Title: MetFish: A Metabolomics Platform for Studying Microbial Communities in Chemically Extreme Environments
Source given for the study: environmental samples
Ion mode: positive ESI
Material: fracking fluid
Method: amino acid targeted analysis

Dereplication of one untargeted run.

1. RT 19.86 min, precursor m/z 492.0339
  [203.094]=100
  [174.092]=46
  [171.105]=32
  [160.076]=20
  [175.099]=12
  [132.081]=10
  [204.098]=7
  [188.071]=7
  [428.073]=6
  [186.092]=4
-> Unknown.

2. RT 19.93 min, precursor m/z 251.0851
  [251.085]=100 = C12H15N2O2S+ (precursor)
  [236.062]=68 = C11H12N2O2S+•
  [237.062]=10
  [84.044]=7 = C4H6NO+ (C8H9NOS lost)
  [171.104]=5
  [170.097]=3
-> Dansylamide, CN(C)c1cccc2c(S(N)(=O)=O)cccc12 or a close isomer (C12H14N2O2S, [M+H]+). Likely class: Naphthalenes.
Structure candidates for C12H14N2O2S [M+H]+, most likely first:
  48% Dansylamide, CN(C)c1cccc2c(S(N)(=O)=O)cccc12
  52% other

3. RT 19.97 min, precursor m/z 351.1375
  [170.097]=100
  [351.138]=93 = C17H23N2O4S+ (precursor)
  [172.076]=76 = C11H10NO+ (C6H13NO3S lost)
  [157.089]=54 = C11H11N+•
  [174.092]=52
  [336.115]=36 = C16H20N2O4S+•
  [171.104]=31
  [186.092]=28 = C12H12NO+ (C5H11NO3S lost)
  [72.082]=26 = C4H10N+
  [305.133]=26 = C16H21N2O2S+ (CH2O2 lost)
-> Ion C17H23N2O4S+, likely [M+H]+ of C17H22N2O4S; structure open. Likely class: Naphthalenes.
Structure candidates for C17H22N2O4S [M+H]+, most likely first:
  46% CC(C)C(NS(=O)(=O)c1cccc2c(N(C)C)cccc12)C(=O)O
  5% CCCC(NS(=O)(=O)c1cccc2c(N(C)C)cccc12)C(=O)O
  49% other

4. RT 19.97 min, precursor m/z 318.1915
  [97.065]=100 = C6H9O+
  [269.086]=82
  [113.060]=78 = C6H9O2+
  [95.050]=74 = C6H7O+
  [118.087]=74
  [171.104]=66
  [170.097]=54
  [123.081]=49 = C8H11O+ (C7H17NO5 lost)
  [69.071]=44 = C5H9+
  [95.086]=42 = C7H11+
-> Ion formula C15H28NO6+; adduct and structure open.

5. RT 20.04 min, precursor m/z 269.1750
  [109.102]=100 = C8H13+ (C7H12O4 lost)
  [123.081]=85 = C8H11O+ (C7H14O3 lost)
  [95.086]=80 = C7H11+ (C8H14O4 lost)
  [121.102]=66 = C9H13+ (C6H12O4 lost)
  [57.071]=62 = C4H9+
  [107.086]=60 = C8H11+ (C7H14O4 lost)
  [97.066]=55 = C6H9O+ (C9H16O3 lost)
  [69.071]=54 = C5H9+
  [83.086]=54 = C6H11+ (C9H14O4 lost)
  [113.060]=52 = C6H9O2+ (C9H16O2 lost)
-> Ion formula C15H25O4+; adduct and structure open.

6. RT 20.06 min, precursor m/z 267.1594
  [123.081]=100 = C8H11O+ (C7H12O3 lost)
  [167.994]=76
  [169.086]=69 = C9H13O3+ (C6H10O lost)
  [121.102]=59 = C9H13+ (C6H10O4 lost)
  [109.102]=46 = C8H13+ (C7H10O4 lost)
  [109.065]=46 = C7H9O+ (C8H14O3 lost)
  [95.086]=43 = C7H11+ (C8H12O4 lost)
  [224.021]=42
  [81.071]=31 = C6H9+ (C9H14O4 lost)
  [119.086]=29 = C9H11+ (C6H12O4 lost)
-> Ion C15H23O4+, likely [M+H]+ of C15H22O4; structure open.

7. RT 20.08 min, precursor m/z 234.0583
  [234.059]=100 = C12H12NO2S+ (precursor)
  [206.064]=31 = C11H12NOS+ (CO lost)
  [174.092]=18
  [186.092]=10 = C12H12NO+ (OS lost)
  [170.097]=8
  [217.056]=7 = C12H11NOS+•
  [202.087]=5 = C12H12NO2+ (S lost)
  [217.107]=4
  [207.067]=3
  [146.097]=3 = C10H12N+ (C2O2S lost)
-> Ion formula probably C12H12NO2S+.

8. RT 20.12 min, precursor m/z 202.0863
  [202.087]=100 = C12H12NO2+ (precursor)
  [174.092]=31
  [125.060]=20 = C7H9O2+ (C5H3N lost)
  [97.065]=19 = C6H9O+ (C6H3NO lost)
  [84.960]=16
  [131.073]=16 = C9H9N+•
  [161.012]=12
  [144.081]=11 = C10H10N+ (C2H2O2 lost)
  [130.065]=10 = C9H8N+ (C3H4O2 lost)
  [131.050]=8 = C9H7O+ (C3H5NO lost)
-> Ion formula C12H12NO2+; adduct and structure open.

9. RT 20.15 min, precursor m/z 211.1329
  [151.112]=100 = C10H15O+ (C2H4O2 lost)
  [166.159]=82
  [193.123]=63 = C12H17O2+ (H2O lost)
  [109.102]=63 = C8H13+ (C4H6O3 lost)
  [135.117]=61 = C10H15+ (C2H4O3 lost)
  [149.060]=58 = C9H9O2+ (C3H10O lost)
  [175.112]=54 = C12H15O+ (2 H2O lost)
  [95.086]=53 = C7H11+ (C5H8O3 lost)
  [133.102]=51 = C10H13+ (C2H6O3 lost)
  [57.071]=51 = C4H9+ (C8H10O3 lost)
-> Ion C12H19O3+, likely [M+H]+ of C12H18O3; structure open.
Structure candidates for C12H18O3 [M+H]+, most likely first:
  12% Jasmonic acid, CCC=CCC1C(=O)CCC1CC(=O)O
  88% other

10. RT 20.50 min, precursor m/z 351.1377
  [172.076]=100 = C11H10NO+ (C6H13NO3S lost)
  [170.097]=84
  [252.069]=82 = C12H14NO3S+ (C5H9NO lost)
  [157.089]=74 = C11H11N+•
  [323.106]=74 = C15H19N2O4S+ (C2H4 lost)
  [174.092]=47
  [171.104]=34
  [351.138]=30 = C17H23N2O4S+ (precursor)
  [234.059]=24 = C12H12NO2S+ (C5H11NO2 lost)
  [173.079]=21
-> Ion C17H23N2O4S+, likely [M+H]+ of C17H22N2O4S; structure open. Likely class: Naphthalenes.
Structure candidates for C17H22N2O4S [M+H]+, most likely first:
  46% CC(C)C(NS(=O)(=O)c1cccc2c(N(C)C)cccc12)C(=O)O
  5% CCCC(NS(=O)(=O)c1cccc2c(N(C)C)cccc12)C(=O)O
  49% other

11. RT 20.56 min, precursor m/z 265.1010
  [265.101]=100 = C13H17N2O2S+ (precursor)
  [250.077]=40 = C12H14N2O2S+•
  [157.089]=39 = C11H11N+•
  [185.084]=24 = C12H11NO+•
  [158.060]=21 = C10H8NO+ (C3H9NOS lost)
  [172.076]=15 = C11H10NO+ (C2H7NOS lost)
  [160.076]=8 = C10H10NO+ (C3H7NOS lost)
  [184.076]=8 = C12H10NO+ (CH7NOS lost)
  [156.081]=5 = C11H10N+ (C2H7NO2S lost)
  [171.105]=5
-> Ion C13H17N2O2S+, likely [M+H]+ of C13H16N2O2S; structure open. Likely class: Naphthalenes.

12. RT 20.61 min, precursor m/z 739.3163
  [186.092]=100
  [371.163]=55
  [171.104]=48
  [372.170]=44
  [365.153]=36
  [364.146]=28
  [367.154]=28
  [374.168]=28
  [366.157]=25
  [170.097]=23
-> Unknown.

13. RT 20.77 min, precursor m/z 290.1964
  [85.066]=100 = C5H9O+
  [121.102]=92 = C9H13+ (C5H15NO5 lost)
  [95.086]=47 = C7H11+ (C7H17NO5 lost)
  [99.081]=38 = C6H11O+ (C8H17NO4 lost)
  [98.073]=31
  [67.055]=31 = C5H7+
  [97.065]=30 = C6H9O+ (C8H19NO4 lost)
  [83.050]=26 = C5H7O+
  [123.081]=26 = C8H11O+ (C6H17NO4 lost)
  [81.071]=26 = C6H9+
-> Ion C14H28NO5+, likely [M+NH4]+ of C14H24O5; structure open.

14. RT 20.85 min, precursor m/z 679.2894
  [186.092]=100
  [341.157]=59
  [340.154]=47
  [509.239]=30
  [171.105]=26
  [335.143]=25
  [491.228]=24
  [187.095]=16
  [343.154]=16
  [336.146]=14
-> Unassigned.

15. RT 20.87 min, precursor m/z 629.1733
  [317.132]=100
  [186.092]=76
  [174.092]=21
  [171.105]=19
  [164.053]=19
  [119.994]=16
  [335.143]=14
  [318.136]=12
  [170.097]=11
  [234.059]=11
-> Unassigned.

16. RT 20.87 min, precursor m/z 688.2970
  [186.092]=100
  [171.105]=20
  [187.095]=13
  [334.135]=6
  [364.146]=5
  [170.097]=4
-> Not annotated.

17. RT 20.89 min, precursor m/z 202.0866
  [202.086]=100 = C12H12NO2+ (precursor)
  [174.092]=34
  [186.092]=15
  [131.073]=12 = C9H9N+•
  [131.050]=12 = C9H7O+ (C3H5NO lost)
  [144.081]=11 = C10H10N+ (C2H2O2 lost)
  [187.099]=10
  [160.076]=9 = C10H10NO+ (C2H2O lost)
  [146.097]=8 = C10H12N+ (C2O2 lost)
  [130.065]=5 = C9H8N+ (C3H4O2 lost)
-> Ion formula C12H12NO2+; adduct and structure open.

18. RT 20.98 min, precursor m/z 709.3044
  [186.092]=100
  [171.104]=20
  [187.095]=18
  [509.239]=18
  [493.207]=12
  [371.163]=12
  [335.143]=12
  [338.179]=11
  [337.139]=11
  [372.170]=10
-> Not annotated.

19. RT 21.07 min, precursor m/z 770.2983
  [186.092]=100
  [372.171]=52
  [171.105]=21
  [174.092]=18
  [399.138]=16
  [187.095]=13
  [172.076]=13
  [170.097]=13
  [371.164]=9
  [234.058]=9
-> Not annotated.

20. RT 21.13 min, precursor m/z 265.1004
  [265.101]=100 = C13H17N2O2S+ (precursor)
  [250.077]=40 = C12H14N2O2S+•
  [157.089]=38 = C11H11N+•
  [57.071]=23 = C4H9+
  [158.060]=21 = C10H8NO+ (C3H9NOS lost)
  [172.076]=17 = C11H10NO+ (C2H7NOS lost)
  [209.117]=17
  [160.076]=10 = C10H10NO+ (C3H7NOS lost)
  [69.071]=9 = C5H9+ (C8H8N2O2S lost)
  [220.991]=8
-> Ion C13H17N2O2S+, likely [M+H]+ of C13H16N2O2S; structure open. Likely class: Naphthalenes.
